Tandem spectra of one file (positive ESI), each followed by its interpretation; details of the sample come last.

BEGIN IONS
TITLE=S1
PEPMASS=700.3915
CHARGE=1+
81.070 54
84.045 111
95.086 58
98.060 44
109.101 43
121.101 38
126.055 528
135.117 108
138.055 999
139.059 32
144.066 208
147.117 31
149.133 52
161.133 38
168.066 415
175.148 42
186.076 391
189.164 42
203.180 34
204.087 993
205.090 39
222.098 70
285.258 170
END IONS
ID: The ion is C35H58NO13+. Retention time: 3.4 min.

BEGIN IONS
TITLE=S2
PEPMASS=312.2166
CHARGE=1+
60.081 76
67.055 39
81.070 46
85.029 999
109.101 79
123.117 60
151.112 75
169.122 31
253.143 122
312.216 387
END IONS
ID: acylcarnitine; CAR 10:2; C17H29NO4; [M+H]+. Retention time: 3.4 min.

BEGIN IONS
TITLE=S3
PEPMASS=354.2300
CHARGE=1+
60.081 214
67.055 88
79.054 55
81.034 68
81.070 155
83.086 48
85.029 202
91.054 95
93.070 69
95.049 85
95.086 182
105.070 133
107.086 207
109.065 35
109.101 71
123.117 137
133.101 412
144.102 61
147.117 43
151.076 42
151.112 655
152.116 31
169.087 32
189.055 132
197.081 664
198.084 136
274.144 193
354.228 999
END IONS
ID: Fragments: 197.081 C10H13O4+, 151.112 C10H15O+. Ion C19H32NO5+, likely [M+H]+ of C19H31NO5; structure open. Class: Fatty Acyls. Retention time: 3.4 min.
Possible structures for C19H31NO5 [M+H]+ (probability): CCC=CCC1C(=O)CCC1CC(=O)OC(CC(=O)[O-])C[N+](C)(C)C (in silico), p=0.18; none of these, p=0.82

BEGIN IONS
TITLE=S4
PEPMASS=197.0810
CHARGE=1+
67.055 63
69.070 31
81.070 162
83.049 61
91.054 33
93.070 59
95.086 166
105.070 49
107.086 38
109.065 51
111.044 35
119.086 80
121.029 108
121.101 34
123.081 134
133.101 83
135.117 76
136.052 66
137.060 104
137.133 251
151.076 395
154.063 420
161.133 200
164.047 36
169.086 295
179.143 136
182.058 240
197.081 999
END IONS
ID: Peaks explained: 169.086 C9H13O3+, 151.076 C9H11O2+, 95.086 C7H11+. The ion is C10H13O4+. Retention time: 3.4 min.

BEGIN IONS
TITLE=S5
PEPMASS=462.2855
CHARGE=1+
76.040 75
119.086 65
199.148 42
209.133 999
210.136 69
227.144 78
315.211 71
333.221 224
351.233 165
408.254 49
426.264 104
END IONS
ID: Peaks explained: 351.233 C24H31O2+, 333.221 C24H29O+, 209.133 C16H17+. Ion C26H40NO6+, likely [M+H]+ of C26H39NO6; structure open. Class: Steroids and steroid derivatives. Retention time: 3.4 min.
Possible structures for C26H39NO6 [M+H]+ (probability): CC(CCC(=O)NCC(=O)O)C1CCC2C3C(O)CC4=CC(=O)CCC4(C)C3CC(O)C12C (in silico), p=0.10; none of these, p=0.90

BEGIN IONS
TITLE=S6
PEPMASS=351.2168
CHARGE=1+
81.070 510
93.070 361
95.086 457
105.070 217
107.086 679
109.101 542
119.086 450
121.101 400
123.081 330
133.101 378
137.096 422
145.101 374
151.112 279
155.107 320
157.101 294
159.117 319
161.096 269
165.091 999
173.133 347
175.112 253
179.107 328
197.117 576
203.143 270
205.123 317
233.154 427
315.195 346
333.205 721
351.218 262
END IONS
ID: Fragments: 333.205 C20H29O4+, 197.117 C11H17O3+, 165.091 C10H13O2+, 107.086 C8H11+. Ion C20H31O5+, likely [M+H]+ of C20H30O5; structure open. Retention time: 3.4 min.
Possible structures for C20H30O5 [M+H]+ (probability): Chalcolactone, CC1CC(C)C(O)C(C)C(=O)CC(=O)OC(C)C(C)C=CC=CC1=O, p=0.21; none of these, p=0.79

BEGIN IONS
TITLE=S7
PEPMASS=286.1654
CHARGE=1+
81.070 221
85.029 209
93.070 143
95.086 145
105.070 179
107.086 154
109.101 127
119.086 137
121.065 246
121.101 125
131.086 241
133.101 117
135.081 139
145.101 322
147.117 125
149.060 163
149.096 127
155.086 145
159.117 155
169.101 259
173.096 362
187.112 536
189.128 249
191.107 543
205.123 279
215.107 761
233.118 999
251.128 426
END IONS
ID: The ion is C14H24NO5+. Retention time: 3.4 min.

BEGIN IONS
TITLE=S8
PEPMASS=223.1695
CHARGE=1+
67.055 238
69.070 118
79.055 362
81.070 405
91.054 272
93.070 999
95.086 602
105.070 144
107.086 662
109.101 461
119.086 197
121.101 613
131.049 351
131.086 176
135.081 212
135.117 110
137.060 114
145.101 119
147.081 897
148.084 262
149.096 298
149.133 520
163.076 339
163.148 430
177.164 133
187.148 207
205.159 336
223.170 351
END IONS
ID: The ion is C14H23O2+. Retention time: 3.4 min.

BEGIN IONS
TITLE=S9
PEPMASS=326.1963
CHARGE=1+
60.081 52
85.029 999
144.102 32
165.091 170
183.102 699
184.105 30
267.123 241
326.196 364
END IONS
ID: Main product ions: 267.123 C14H19O5+, 183.102 C10H15O3+, 165.091 C10H13O2+, 85.029 C4H5O2+, 60.081 C3H10N+. Fragments are those of a acylcarnitine. Mass fits CAR 10:3;O, C17H27NO5, as [M+H]+. Retention time: 3.5 min.

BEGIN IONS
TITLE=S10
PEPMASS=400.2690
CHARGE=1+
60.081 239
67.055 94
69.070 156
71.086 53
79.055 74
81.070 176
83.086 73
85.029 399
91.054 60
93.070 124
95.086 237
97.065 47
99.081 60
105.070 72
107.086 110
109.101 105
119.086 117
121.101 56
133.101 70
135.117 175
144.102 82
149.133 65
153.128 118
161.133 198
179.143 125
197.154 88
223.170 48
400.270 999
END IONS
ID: CAR 14:2;O2, C21H37NO6, [M+H]+; acylcarnitine by its class-specific fragments. Retention time: 3.5 min.

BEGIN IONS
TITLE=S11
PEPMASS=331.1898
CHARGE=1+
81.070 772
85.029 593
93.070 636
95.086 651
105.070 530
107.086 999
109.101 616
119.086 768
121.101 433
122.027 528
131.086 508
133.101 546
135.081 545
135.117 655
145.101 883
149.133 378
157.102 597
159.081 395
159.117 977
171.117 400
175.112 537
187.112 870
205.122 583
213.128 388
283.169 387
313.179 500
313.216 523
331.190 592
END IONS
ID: The ion is C20H27O4+. Retention time: 3.5 min.

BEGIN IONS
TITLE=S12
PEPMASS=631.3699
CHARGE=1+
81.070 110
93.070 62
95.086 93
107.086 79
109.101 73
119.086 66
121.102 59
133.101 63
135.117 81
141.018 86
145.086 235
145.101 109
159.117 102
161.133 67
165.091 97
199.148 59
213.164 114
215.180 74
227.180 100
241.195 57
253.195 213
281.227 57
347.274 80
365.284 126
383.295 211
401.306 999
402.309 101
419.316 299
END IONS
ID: Ion C32H55O12+, likely [M+H]+ of C32H54O12; structure open. Retention time: 3.5 min.

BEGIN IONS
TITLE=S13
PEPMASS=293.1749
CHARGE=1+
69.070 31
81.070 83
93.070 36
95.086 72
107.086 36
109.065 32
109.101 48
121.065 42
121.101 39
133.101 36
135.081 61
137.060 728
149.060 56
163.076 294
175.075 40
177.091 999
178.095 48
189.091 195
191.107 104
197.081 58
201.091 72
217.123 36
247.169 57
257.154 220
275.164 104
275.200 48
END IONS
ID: Fragment formulas: 177.091 C11H13O2+, 137.060 C8H9O2+. Ion C17H25O4+, likely [M+H]+ of C17H24O4; structure open. Retention time: 3.5 min.
Possible structures for C17H24O4 [M+H]+ (probability): Cc1cc(O)cc2c1OC(C)(CCCC(C)C(=O)O)CC2, p=0.22; Cc1cc(O)cc2c1OC(C)(CCC=C(CO)CO)CC2, p=0.09; none of these, p=0.69

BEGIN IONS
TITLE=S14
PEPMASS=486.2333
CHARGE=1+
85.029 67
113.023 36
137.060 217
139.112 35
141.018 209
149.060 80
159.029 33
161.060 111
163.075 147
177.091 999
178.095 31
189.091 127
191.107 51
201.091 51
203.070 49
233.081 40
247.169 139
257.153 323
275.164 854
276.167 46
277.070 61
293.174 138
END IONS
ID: Ion C23H36NO10+, likely [M+NH4]+ of C23H32O10; structure open. Retention time: 3.5 min.

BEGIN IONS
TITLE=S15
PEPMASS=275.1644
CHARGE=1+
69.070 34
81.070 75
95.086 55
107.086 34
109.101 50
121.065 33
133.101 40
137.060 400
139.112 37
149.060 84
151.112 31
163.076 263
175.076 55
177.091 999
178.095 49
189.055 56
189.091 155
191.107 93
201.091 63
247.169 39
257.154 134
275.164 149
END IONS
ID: Fragment formulas: 189.091 C12H13O2+, 177.091 C11H13O2+, 163.076 C10H11O2+, 137.060 C8H9O2+. The ion is C17H23O3+. Retention time: 3.5 min.

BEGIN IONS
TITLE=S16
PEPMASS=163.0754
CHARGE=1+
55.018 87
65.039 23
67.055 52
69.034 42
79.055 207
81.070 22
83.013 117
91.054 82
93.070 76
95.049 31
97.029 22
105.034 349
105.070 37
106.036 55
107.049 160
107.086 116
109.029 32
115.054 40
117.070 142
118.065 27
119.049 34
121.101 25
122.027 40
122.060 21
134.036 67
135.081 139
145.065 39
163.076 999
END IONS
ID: Main product ions: 117.070 C9H9+, 107.049 C7H7O+, 105.034 C7H5O+, 79.055 C6H7+. The ion is C10H11O2+. Retention time: 3.5 min.

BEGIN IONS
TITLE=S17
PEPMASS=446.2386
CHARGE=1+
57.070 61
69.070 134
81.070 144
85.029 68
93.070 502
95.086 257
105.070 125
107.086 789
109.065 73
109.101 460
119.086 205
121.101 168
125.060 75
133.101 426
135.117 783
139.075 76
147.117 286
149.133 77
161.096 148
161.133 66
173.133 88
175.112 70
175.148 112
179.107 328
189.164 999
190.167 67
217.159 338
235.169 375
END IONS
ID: Ion C21H36NO9+, likely [M+NH4]+ of C21H32O9; structure open. Class: Prenol lipids. Retention time: 3.5 min.

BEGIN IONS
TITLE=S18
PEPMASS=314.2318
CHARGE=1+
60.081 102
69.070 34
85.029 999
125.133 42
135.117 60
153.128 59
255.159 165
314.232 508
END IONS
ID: Fragments: 255.159 C14H23O4+, 153.128 C10H17O+, 135.117 C10H15+, 85.029 C4H5O2+, 60.081 C3H10N+. [M]+ of CAR 10:1, C17H32NO4; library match, given at the level the spectrum supports. Retention time: 3.5 min.

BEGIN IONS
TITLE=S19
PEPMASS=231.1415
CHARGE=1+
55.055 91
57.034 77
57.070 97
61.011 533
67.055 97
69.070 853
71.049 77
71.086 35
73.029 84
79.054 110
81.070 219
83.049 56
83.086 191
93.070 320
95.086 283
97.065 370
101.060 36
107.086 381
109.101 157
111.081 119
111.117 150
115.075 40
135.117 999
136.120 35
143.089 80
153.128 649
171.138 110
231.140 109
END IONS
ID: Peaks explained: 153.128 C10H17O+, 135.117 C10H15+, 69.070 C5H9+, 61.011 C2H5S+. The ion is C12H23O2S+. Retention time: 3.5 min.

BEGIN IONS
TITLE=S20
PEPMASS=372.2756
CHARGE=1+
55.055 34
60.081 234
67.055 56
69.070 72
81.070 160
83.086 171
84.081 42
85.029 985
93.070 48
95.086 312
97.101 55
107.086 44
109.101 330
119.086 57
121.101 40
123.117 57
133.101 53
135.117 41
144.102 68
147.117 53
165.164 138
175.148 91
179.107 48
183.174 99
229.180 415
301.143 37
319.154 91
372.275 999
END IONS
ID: Assigned ions: 229.180 C13H25O3+, 109.101 C8H13+, 95.086 C7H11+, 85.029 C4H5O2+, 83.086 C6H11+, 60.081 C3H10N+. acylcarnitine; CAR 13:1;O; C20H37NO5; [M+H]+. The places of the oxygens and of any double bond are not determined. Retention time: 3.5 min.

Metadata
Sample origin: Homo sapiens
MS platform: Q Exactive
Sample: material: urine; method: C18 positive ESI, Q Exactive; clinical group: healthy; extract: methanol
Study: Amerindians UrbanizationGradient
MassIVE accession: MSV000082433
